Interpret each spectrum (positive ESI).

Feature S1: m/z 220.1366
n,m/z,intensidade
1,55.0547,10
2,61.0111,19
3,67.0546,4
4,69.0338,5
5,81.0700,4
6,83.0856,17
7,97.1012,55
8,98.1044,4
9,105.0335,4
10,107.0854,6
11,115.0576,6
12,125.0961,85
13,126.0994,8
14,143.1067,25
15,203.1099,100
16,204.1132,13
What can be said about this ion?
Composition C10H22NO2S+; not identified further. Retention 162 s.
Peak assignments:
- 203.1099 C10H19O2S+ loss of NH3
- 143.1067 C8H15O2+ loss of C2H7NS
- 125.0961 C8H13O+ loss of C2H9NOS
- 115.0576 C6H11S+ loss of C4H11NO2
- 107.0854 C8H11+ loss of C2H11NO2S
- 97.1012 C7H13+ loss of C3H9NO2S
- 83.0856 C6H11+ loss of C4H11NO2S
- 69.0338 C4H5O+ loss of C6H17NOS
- 61.0111 C2H5S+ loss of C8H17NO2
- 55.0547 C4H7+ loss of C6H15NO2S

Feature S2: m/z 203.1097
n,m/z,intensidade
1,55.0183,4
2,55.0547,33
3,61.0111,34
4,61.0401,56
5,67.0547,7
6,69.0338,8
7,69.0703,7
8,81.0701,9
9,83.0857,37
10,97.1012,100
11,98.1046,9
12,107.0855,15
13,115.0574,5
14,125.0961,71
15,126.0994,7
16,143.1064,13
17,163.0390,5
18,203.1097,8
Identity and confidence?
Composition C10H19O2S+; not identified further. Retention 162 s.
Peak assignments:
- 203.1097 precursor
- 143.1064 C8H15O2+ loss of C2H4S
- 125.0961 C8H13O+ loss of C2H6OS
- 115.0574 C6H11S+ loss of C4H8O2
- 107.0855 C8H11+ loss of C2H8O2S
- 97.1012 C7H13+ loss of C3H6O2S
- 83.0857 C6H11+ loss of C4H8O2S
- 81.0701 C6H9+ loss of C4H10O2S
- 69.0703 C5H9+ loss of C5H10O2S
- 69.0338 C4H5O+ loss of C6H14OS
- 67.0547 C5H7+ loss of C5H12O2S
- 61.0111 C2H5S+ loss of C8H14O2
- 55.0547 C4H7+ loss of C6H12O2S
- 55.0183 C3H3O+ loss of C7H16OS

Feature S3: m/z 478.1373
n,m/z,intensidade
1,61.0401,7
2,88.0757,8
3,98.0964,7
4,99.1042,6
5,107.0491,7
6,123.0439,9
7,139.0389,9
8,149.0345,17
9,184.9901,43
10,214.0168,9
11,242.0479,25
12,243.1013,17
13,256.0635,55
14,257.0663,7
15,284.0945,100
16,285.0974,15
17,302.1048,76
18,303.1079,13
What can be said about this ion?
C19H28NO11S+; most likely C19H27NO11S as [M+H]+. No structure assigned. Likely class: Organooxygen compounds. Retention 163 s.
Candidates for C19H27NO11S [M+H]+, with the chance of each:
- CCCN(CCCOC1OC(C(=O)O)C(O)C(O)C1O)S(=O)(=O)c1ccc(C(=O)O)cc1 (in silico) 20%
- CCCN(CCCO)S(=O)(=O)c1ccc(C(=O)OC2OC(C(=O)O)C(O)C(O)C2O)cc1 (in silico) 3%
- not listed 77%
Peak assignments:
- 302.1048 C13H20NO5S+ loss of C6H8O6
- 284.0945 C13H18NO4S+ loss of C6H10O7
- 256.0635 C11H14NO4S+
- 243.1013 C15H15O3+
- 242.0479 C10H12NO4S+
- 214.0168 C8H8NO4S+
- 184.9901 C7H5O4S+
- 139.0389 C7H7O3+
- 123.0439 C7H7O2+
- 107.0491 C7H7O+
- 98.0964 C6H12N+
- 88.0757 C4H10NO+

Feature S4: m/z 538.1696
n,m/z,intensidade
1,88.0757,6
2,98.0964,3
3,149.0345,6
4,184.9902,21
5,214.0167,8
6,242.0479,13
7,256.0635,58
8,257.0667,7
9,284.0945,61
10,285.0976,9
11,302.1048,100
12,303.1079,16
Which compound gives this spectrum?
No annotation. Retention 163 s.

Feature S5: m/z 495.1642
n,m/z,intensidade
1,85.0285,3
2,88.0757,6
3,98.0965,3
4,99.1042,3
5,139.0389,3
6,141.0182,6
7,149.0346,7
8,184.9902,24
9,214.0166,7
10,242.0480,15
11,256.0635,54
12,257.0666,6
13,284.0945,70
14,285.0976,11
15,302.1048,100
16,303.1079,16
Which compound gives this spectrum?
C19H31N2O11S+; most likely C19H27NO11S as [M+NH4]+. No structure assigned. Retention 163 s.
Candidates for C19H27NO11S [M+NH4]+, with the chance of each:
- CCCN(CCCOC1OC(C(=O)O)C(O)C(O)C1O)S(=O)(=O)c1ccc(C(=O)O)cc1 (in silico) 18%
- not listed 82%
Peak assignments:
- 302.1048 C13H20NO5S+ loss of C6H11NO6
- 284.0945 C13H18NO4S+
- 256.0635 C11H14NO4S+
- 242.0480 C10H12NO4S+
- 214.0166 C8H8NO4S+
- 184.9902 C7H5O4S+
- 149.0346 C7H5N2O2+
- 141.0182 C6H5O4+
- 88.0757 C4H10NO+

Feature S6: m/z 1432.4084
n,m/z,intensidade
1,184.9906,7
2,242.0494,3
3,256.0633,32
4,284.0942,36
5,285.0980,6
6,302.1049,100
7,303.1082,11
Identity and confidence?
No confident match or formula. Retention 165 s.

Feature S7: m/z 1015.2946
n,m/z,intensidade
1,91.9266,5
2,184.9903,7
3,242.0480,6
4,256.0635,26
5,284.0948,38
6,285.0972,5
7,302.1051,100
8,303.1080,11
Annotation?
Not annotated. Retention 166 s.

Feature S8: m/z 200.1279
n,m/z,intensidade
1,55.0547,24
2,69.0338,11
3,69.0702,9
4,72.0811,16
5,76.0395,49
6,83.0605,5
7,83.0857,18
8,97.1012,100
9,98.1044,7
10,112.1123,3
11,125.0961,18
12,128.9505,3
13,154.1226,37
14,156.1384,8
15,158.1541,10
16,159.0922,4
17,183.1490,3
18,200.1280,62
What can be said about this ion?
Level 3: related to *N=CC(=O)O with * = one 8:1 acyl chain, with +H2 (+2.0157 Da). So [M+H]+ of C10H17NO3. The formula is firmer than the structure. Retention 166 s.
Peak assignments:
- 200.1280 precursor
- 154.1226 C9H16NO+ loss of CH2O2
- 125.0961 C8H13O+ loss of C2H5NO2
- 97.1012 C7H13+ loss of C3H5NO3
- 83.0857 C6H11+ loss of C4H7NO3
- 76.0395 C2H6NO2+ loss of C8H12O
- 69.0702 C5H9+ loss of C5H9NO3
- 55.0547 C4H7+ loss of C6H11NO3

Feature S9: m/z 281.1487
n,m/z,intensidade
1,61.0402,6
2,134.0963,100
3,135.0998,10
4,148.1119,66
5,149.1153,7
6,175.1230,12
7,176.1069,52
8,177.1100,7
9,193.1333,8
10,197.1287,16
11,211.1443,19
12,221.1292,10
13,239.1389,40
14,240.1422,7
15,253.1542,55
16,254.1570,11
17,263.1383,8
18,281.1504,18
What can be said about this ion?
C14H21N2O4+; most likely C14H20N2O4 as [M+H]+. No structure assigned. Likely class: Carboxylic acids and derivatives. Retention 167 s.
Candidates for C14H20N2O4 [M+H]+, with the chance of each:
- CC(=O)NC(CCCCn1c(C)ccc1C=O)C(=O)O (in silico) 14%
- CC(=O)NC1C=CC(CCC(NC(C)=O)C(=O)O)C=C1 9%
- CC(=O)NC(CCCCn1cccc1C(C)=O)C(=O)O (in silico) 4%
- not listed 73%
Peak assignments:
- 281.1504 precursor
- 263.1383 C14H19N2O3+ loss of H2O
- 253.1542 C13H21N2O3+ loss of CO
- 239.1389 C12H19N2O3+ loss of C2H2O
- 221.1292 C12H17N2O2+ loss of C2H4O2
- 211.1443 C11H19N2O2+ loss of C3H2O2
- 197.1287 C10H17N2O2+ loss of C4H4O2
- 193.1333 C11H17N2O+ loss of C3H4O3
- 176.1069 C11H14NO+ loss of C3H7NO3
- 175.1230 C11H15N2+ loss of C3H6O4
- 148.1119 C10H14N+ loss of C4H7NO4
- 134.0963 C9H12N+ loss of C5H9NO4

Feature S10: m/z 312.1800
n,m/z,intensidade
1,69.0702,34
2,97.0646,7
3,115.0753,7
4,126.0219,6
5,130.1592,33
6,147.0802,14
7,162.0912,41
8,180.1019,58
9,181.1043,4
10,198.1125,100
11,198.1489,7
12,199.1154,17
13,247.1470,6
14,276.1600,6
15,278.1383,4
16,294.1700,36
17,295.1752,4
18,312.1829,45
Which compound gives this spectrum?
Formula C16H25NO5 ([M+H]+), rings plus double bonds: 5. No structure assigned. Retention 168 s.
Peak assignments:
- 312.1829 precursor
- 294.1700 C16H24NO4+ loss of H2O
- 278.1383 C15H20NO4+ loss of CH6O
- 276.1600 C16H22NO3+ loss of 2 H2O
- 198.1489 C11H20NO2+ loss of C5H6O3
- 198.1125 C10H16NO3+ loss of C6H10O2
- 180.1019 C10H14NO2+ loss of C6H12O3
- 162.0912 C10H12NO+ loss of C6H14O4
- 147.0802 C10H11O+ loss of C6H15NO4
- 130.1592 C8H20N+ loss of C8H6O5
- 115.0753 C6H11O2+ loss of C10H15NO3
- 97.0646 C6H9O+
- 69.0702 C5H9+

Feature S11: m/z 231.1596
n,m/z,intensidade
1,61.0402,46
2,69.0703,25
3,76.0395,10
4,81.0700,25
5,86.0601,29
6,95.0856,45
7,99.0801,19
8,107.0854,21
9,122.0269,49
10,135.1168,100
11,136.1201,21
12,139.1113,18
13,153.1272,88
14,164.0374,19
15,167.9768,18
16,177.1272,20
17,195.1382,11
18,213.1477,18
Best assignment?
Composition C12H23O4+; not identified further. Retention 168 s.
Peak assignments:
- 213.1477 C12H21O3+ loss of H2O
- 195.1382 C12H19O2+ loss of 2 H2O
- 177.1272 C12H17O+ loss of 3 H2O
- 153.1272 C10H17O+ loss of C2H6O3
- 139.1113 C9H15O+ loss of C3H8O3
- 135.1168 C10H15+ loss of C2H8O4
- 107.0854 C8H11+ loss of C4H12O4
- 99.0801 C6H11O+ loss of C6H12O3
- 95.0856 C7H11+ loss of C5H12O4
- 81.0700 C6H9+ loss of C6H14O4
- 69.0703 C5H9+ loss of C7H14O4

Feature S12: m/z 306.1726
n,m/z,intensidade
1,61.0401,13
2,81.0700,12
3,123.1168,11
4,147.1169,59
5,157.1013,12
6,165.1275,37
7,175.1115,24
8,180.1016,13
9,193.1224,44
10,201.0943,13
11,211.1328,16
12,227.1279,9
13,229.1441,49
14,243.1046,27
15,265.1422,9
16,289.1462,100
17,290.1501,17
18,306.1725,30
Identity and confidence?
The ion is best explained as C14H28NO4S+. Retention 170 s.
Peak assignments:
- 306.1725 precursor
- 289.1462 C14H25O4S+ loss of NH3
- 243.1046 C12H19O3S+ loss of C2H9NO
- 229.1441 C12H21O4+ loss of C2H7NS
- 227.1279 C12H19O4+ loss of C2H9NS
- 211.1328 C12H19O3+ loss of C2H9NOS
- 201.0943 C10H17O2S+ loss of C4H11NO2
- 193.1224 C12H17O2+ loss of C2H11NO2S
- 175.1115 C12H15O+ loss of C2H13NO3S
- 165.1275 C11H17O+ loss of C3H11NO3S
- 157.1013 C12H13+ loss of C2H15NO4S
- 147.1169 C11H15+ loss of C3H13NO4S
- 123.1168 C9H15+ loss of C5H13NO4S
- 81.0700 C6H9+

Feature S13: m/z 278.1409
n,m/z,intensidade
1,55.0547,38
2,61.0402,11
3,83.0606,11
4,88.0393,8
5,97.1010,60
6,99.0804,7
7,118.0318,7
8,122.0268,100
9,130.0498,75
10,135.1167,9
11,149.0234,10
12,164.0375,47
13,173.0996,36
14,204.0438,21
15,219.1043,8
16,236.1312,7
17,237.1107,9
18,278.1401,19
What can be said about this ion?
C12H24NO4S+; most likely C12H23NO4S as [M+H]+. No structure assigned. Likely class: Carboxylic acids and derivatives. Retention 170 s.
Peak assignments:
- 278.1401 precursor
- 236.1312 C10H22NO3S+ loss of C2H2O
- 219.1043 C10H19O3S+ loss of C2H5NO
- 173.0996 C9H17OS+ loss of C3H7NO3
- 164.0375 C5H10NO3S+ loss of C7H14O
- 135.1167 C10H15+ loss of C2H9NO4S
- 130.0498 C5H8NO3+ loss of C7H16OS
- 122.0268 C3H8NO2S+ loss of C9H16O2
- 118.0318 C4H8NOS+ loss of C8H16O3
- 99.0804 C6H11O+ loss of C6H13NO3S
- 97.1010 C7H13+ loss of C5H11NO4S
- 88.0393 C3H6NO2+ loss of C9H18O2S
- 55.0547 C4H7+

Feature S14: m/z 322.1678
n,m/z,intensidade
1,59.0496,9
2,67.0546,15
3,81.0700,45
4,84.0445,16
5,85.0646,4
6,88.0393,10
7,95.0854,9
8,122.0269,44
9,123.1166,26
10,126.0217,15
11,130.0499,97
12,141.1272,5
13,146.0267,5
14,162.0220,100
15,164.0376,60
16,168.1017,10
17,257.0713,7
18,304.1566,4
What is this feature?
Best ion formula, uncertain: C14H28NO5S+. Retention 171 s.
Peak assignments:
- 304.1566 C14H26NO4S+ loss of H2O
- 168.1017 C9H14NO2+ loss of C5H14O3S
- 164.0376 C5H10NO3S+ loss of C9H18O2
- 162.0220 C5H8NO3S+ loss of C9H20O2
- 146.0267 C5H8NO2S+ loss of C9H20O3
- 141.1272 C9H17O+ loss of C5H11NO4S
- 130.0499 C5H8NO3+ loss of C9H20O2S
- 126.0217 C2H8NO3S+ loss of C12H20O2
- 123.1166 C9H15+ loss of C5H13NO5S
- 122.0269 C3H8NO2S+
- 95.0854 C7H11+
- 88.0393 C3H6NO2+
- 85.0646 C5H9O+
- 84.0445 C4H6NO+
- 81.0700 C6H9+
- 67.0546 C5H7+
- 59.0496 C3H7O+

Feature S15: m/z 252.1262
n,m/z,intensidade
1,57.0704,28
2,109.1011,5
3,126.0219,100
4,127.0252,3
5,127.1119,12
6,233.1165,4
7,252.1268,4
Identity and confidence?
Composition C10H22NO4S+; not identified further. Likely class: Fatty Acyls. Retention 172 s.
Peak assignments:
- 252.1268 precursor
- 127.1119 C8H15O+ loss of C2H7NO3S
- 126.0219 C2H8NO3S+ loss of C8H14O
- 109.1011 C8H13+ loss of C2H9NO4S
- 57.0704 C4H9+ loss of C6H13NO4S

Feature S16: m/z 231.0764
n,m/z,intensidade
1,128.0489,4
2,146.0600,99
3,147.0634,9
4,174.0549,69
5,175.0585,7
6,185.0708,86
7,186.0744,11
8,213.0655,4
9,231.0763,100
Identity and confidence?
C12H11N2O3+; most likely C12H10N2O3 as [M+H]+. No structure assigned. Likely class: Carboxylic acids and derivatives. Retention 173 s.
Candidates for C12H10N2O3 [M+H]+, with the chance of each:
- 2-(quinoline-2-carbonylamino)acetic acid, O=C(O)CNC(=O)c1ccc2ccccc2n1 45%
- 2-(isoquinoline-1-carbonylamino)acetic acid, O=C(O)CNC(=O)c1nccc2ccccc12 (in silico) 8%
- not listed 47%
Peak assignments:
- 231.0763 precursor
- 213.0655 C12H9N2O2+ loss of H2O
- 185.0708 C11H9N2O+ loss of CH2O2
- 174.0549 C10H8NO2+ loss of C2H3NO
- 146.0600 C9H8NO+ loss of C3H3NO2

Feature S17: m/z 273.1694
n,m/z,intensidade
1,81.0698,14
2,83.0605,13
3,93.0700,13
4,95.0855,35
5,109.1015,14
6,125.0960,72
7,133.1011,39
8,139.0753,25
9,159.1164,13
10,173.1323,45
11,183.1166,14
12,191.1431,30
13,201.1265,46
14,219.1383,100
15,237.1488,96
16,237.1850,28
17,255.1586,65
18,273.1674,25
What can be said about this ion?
Best ion formula, uncertain: C14H25O5+. Retention 174 s.
Peak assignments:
- 273.1674 precursor
- 255.1586 C14H23O4+ loss of H2O
- 237.1488 C14H21O3+ loss of 2 H2O
- 219.1383 C14H19O2+ loss of 3 H2O
- 201.1265 C14H17O+ loss of H8O4
- 191.1431 C13H19O+ loss of CH6O4
- 183.1166 C14H15+ loss of H10O5
- 173.1323 C13H17+ loss of CH8O5
- 159.1164 C12H15+ loss of C2H10O5
- 139.0753 C8H11O2+ loss of C6H14O3
- 133.1011 C10H13+ loss of C4H12O5
- 125.0960 C8H13O+ loss of C6H12O4
- 109.1015 C8H13+ loss of C6H12O5
- 95.0855 C7H11+ loss of C7H14O5
- 93.0700 C7H9+ loss of C7H16O5
- 81.0698 C6H9+ loss of C8H16O5

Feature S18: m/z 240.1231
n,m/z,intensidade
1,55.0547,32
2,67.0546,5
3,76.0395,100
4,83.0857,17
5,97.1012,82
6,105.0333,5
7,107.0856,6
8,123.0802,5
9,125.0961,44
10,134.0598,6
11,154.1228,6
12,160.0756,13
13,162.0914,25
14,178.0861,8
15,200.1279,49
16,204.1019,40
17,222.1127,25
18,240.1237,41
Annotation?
C12H18NO4+; most likely C12H17NO4 as [M+H]+. No structure assigned. Retention 174 s.
Peak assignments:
- 240.1237 precursor
- 222.1127 C12H16NO3+ loss of H2O
- 204.1019 C12H14NO2+ loss of 2 H2O
- 178.0861 C10H12NO2+ loss of C2H6O2
- 162.0914 C10H12NO+ loss of C2H6O3
- 160.0756 C10H10NO+ loss of C2H8O3
- 154.1228 C9H16NO+ loss of C3H2O3
- 134.0598 C8H8NO+ loss of C4H10O3
- 125.0961 C8H13O+ loss of C4H5NO3
- 123.0802 C8H11O+ loss of C4H7NO3
- 107.0856 C8H11+ loss of C4H7NO4
- 105.0333 C7H5O+ loss of C5H13NO3
- 97.1012 C7H13+ loss of C5H5NO4
- 83.0857 C6H11+ loss of C6H7NO4
- 76.0395 C2H6NO2+ loss of C10H12O2
- 67.0546 C5H7+ loss of C7H11NO4
- 55.0547 C4H7+ loss of C8H11NO4

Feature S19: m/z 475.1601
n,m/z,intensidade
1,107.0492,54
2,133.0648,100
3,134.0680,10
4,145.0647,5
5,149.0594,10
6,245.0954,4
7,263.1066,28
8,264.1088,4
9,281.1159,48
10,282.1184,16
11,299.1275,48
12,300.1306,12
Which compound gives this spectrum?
C24H27O10+; most likely C24H26O10 as [M+H]+. No structure assigned. Likely class: Lignan glycosides. Retention 176 s.
Candidates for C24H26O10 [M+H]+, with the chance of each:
- Enterolactone 3''-glucuronide, O=C1OCC(Cc2cccc(OC3OC(C(=O)O)C(O)C(O)C3O)c2)C1Cc1cccc(O)c1 36%
- Enterolactone 3'-glucuronide, O=C1OCC(Cc2cccc(O)c2)C1Cc1cccc(OC2OC(C(=O)O)C(O)C(O)C2O)c1 32%
- not listed 32%
Peak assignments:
- 299.1275 C18H19O4+ loss of C6H8O6
- 281.1159 C18H17O3+ loss of C6H10O7
- 263.1066 C18H15O2+
- 245.0954 C18H13O+
- 149.0594 C9H9O2+
- 145.0647 C10H9O+
- 133.0648 C9H9O+
- 107.0492 C7H7O+

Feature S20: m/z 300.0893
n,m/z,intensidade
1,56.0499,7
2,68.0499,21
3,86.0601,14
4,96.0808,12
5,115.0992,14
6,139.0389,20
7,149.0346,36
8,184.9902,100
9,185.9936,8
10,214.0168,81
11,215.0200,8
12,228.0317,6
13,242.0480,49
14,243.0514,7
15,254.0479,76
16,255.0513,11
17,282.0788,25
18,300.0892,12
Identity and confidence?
C13H18NO5S+; most likely C13H17NO5S as [M+H]+. No structure assigned. Likely class: Benzene and substituted derivatives. Retention 178 s.
Candidates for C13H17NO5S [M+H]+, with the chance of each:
- C=CCN(CCCO)S(=O)(=O)c1ccc(C(=O)O)cc1 (in silico) 12%
- not listed 88%
Peak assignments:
- 300.0892 precursor
- 282.0788 C13H16NO4S+ loss of H2O
- 254.0479 C11H12NO4S+ loss of C2H6O
- 242.0480 C10H12NO4S+ loss of C3H6O
- 228.0317 C9H10NO4S+ loss of C4H8O
- 214.0168 C8H8NO4S+ loss of C5H10O
- 184.9902 C7H5O4S+ loss of C6H13NO
- 139.0389 C7H7O3+ loss of C6H11NO2S
- 96.0808 C6H10N+
- 86.0601 C4H8NO+
- 68.0499 C4H6N+
- 56.0499 C3H6N+

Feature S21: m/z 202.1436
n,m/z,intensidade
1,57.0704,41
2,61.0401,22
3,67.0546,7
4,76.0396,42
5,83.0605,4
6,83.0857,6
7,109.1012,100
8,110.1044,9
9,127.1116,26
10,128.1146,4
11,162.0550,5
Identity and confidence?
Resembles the [M+H]+ spectrum of N-Heptanoylglycine (CCCCCCC(=O)NCC(=O)O, m/z 188.1281); the precursor differs by +CH2. So [M+H]+ of C10H19NO3. Reads as one more CH2 (methylated form or homolog). The link is tentative. Retention 178 s.
Peak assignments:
- 127.1116 C8H15O+ loss of C2H5NO2
- 109.1012 C8H13+ loss of C2H7NO3
- 83.0857 C6H11+ loss of C4H9NO3
- 76.0396 C2H6NO2+ loss of C8H14O
- 67.0546 C5H7+ loss of C5H13NO3
- 57.0704 C4H9+ loss of C6H11NO3

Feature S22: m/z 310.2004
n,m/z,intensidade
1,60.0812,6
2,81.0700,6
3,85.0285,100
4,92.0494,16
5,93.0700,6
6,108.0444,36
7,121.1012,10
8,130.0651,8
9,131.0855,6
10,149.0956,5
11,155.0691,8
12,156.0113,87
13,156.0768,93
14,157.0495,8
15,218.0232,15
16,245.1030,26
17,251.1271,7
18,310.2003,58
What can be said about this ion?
Level 3: CAR 10:3 | C17H27NO4 | [M+H]+. Retention 180 s.
Peak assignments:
- 310.2003 precursor
- 251.1271 C14H19O4+ loss of C3H9N
- 157.0495 C7H9O4+ loss of C10H19N
- 149.0956 C10H13O+ loss of C7H15NO3
- 131.0855 C10H11+ loss of C7H17NO4
- 130.0651 C9H8N+ loss of C8H20O4
- 121.1012 C9H13+ loss of C8H15NO4
- 108.0444 C6H6NO+
- 93.0700 C7H9+
- 92.0494 C6H6N+
- 85.0285 C4H5O2+
- 81.0700 C6H9+
- 60.0812 C3H10N+

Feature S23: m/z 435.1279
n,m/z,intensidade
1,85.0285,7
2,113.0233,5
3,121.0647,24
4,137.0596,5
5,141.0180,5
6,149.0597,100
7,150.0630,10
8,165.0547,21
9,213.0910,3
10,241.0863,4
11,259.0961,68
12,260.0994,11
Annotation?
C21H23O10+; most likely C21H22O10 as [M+H]+. No structure assigned. Retention 183 s.
Candidates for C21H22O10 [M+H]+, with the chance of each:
- CC(C(=O)c1ccc(OC2OC(C(=O)O)C(O)C(O)C2O)cc1O)c1ccc(O)cc1 23%
- not listed 77%
Peak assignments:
- 259.0961 C15H15O4+ loss of C6H8O6
- 241.0863 C15H13O3+ loss of C6H10O7
- 165.0547 C9H9O3+
- 149.0597 C9H9O2+
- 141.0180 C6H5O4+
- 137.0596 C8H9O2+
- 121.0647 C8H9O+
- 113.0233 C5H5O3+
- 85.0285 C4H5O2+

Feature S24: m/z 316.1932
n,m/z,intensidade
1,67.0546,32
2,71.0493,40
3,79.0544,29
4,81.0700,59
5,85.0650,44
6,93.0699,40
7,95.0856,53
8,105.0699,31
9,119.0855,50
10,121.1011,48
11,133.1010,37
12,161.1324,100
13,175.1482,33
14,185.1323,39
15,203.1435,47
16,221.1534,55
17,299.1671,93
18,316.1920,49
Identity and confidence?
Best ion formula, uncertain: C16H30NO3S+. Retention 183 s.
Peak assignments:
- 316.1920 precursor
- 299.1671 C16H27O3S+ loss of NH3
- 221.1534 C14H21O2+ loss of C2H9NOS
- 203.1435 C14H19O+ loss of C2H11NO2S
- 185.1323 C14H17+ loss of C2H13NO3S
- 175.1482 C13H19+ loss of C3H11NO3S
- 161.1324 C12H17+ loss of C4H13NO3S
- 133.1010 C10H13+ loss of C6H17NO3S
- 121.1011 C9H13+ loss of C7H17NO3S
- 119.0855 C9H11+ loss of C7H19NO3S
- 105.0699 C8H9+
- 95.0856 C7H11+
- 93.0699 C7H9+
- 85.0650 C5H9O+
- 81.0700 C6H9+
- 79.0544 C6H7+
- 71.0493 C4H7O+
- 67.0546 C5H7+

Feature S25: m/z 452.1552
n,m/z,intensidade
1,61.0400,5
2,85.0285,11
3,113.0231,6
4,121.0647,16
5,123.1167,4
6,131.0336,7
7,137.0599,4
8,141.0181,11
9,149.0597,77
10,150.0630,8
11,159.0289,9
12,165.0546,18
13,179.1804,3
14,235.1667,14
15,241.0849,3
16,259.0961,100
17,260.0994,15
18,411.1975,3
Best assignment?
C21H26NO10+; most likely C21H22O10 as [M+NH4]+. No structure assigned. Retention 183 s.
Candidates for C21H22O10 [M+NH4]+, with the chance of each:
- CC(C(=O)c1ccc(OC2OC(C(=O)O)C(O)C(O)C2O)cc1O)c1ccc(O)cc1 16%
- O=C(CCc1ccccc1O)c1cc(O)ccc1OC1OC(C(=O)O)C(O)C(O)C1O 5%
- O=C(CCc1ccccc1O)c1cc(OC2OC(C(=O)O)C(O)C(O)C2O)ccc1O 4%
- not listed 75%
Peak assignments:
- 259.0961 C15H15O4+ loss of C6H11NO6
- 165.0546 C9H9O3+
- 159.0289 C6H7O5+
- 149.0597 C9H9O2+
- 141.0181 C6H5O4+
- 131.0336 C5H7O4+
- 121.0647 C8H9O+
- 113.0231 C5H5O3+
- 85.0285 C4H5O2+

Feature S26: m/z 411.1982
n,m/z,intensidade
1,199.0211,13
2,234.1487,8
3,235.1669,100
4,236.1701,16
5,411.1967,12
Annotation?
C19H32NaO8+; most likely C19H32O8 as [M+Na]+. No structure assigned. Retention 184 s.
Peak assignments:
- 411.1967 precursor
- 235.1669 C13H24NaO2+ loss of C6H8O6
- 199.0211 C6H8NaO6+

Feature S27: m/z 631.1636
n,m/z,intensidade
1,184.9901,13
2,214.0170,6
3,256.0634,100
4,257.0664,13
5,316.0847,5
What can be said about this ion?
No annotation. Retention 190 s.

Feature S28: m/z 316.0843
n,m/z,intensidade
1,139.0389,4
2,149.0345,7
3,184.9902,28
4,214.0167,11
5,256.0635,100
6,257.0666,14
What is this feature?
C13H18NO6S+; most likely C13H17NO6S as [M+H]+. No structure assigned. Retention 191 s.
Candidates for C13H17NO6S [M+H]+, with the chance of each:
- 4-[(2-methoxy-2-oxoethyl)-propylsulfamoyl]benzoic acid, CCCN(CC(=O)OC)S(=O)(=O)c1ccc(C(=O)O)cc1 17%
- 4-[2-carboxyethyl(propyl)sulfamoyl]benzoic acid, CCCN(CCC(=O)O)S(=O)(=O)c1ccc(C(=O)O)cc1 12%
- not listed 71%
Peak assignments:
- 256.0635 C11H14NO4S+ loss of C2H4O2
- 214.0167 C8H8NO4S+ loss of C5H10O2
- 184.9902 C7H5O4S+ loss of C6H13NO2
- 139.0389 C7H7O3+ loss of C6H11NO3S

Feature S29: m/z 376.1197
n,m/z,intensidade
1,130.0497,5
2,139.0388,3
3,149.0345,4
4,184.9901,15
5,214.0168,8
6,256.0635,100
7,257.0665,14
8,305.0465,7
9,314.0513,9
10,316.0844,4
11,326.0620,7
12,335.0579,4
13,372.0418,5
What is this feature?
Not annotated. Retention 191 s.

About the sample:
Species: Rattus norvegicus
Instrument: Q Exactive
Preparation in this study: Thermo Q Exactive, C18 reversed-phase UHPLC, positive polarity LC-MS/MS, 5 uL injection.
Method: C18 RP-UHPLC, Q Exactive, positive mode
Material: urine
Tags: Urine, Plasma, metabolomics
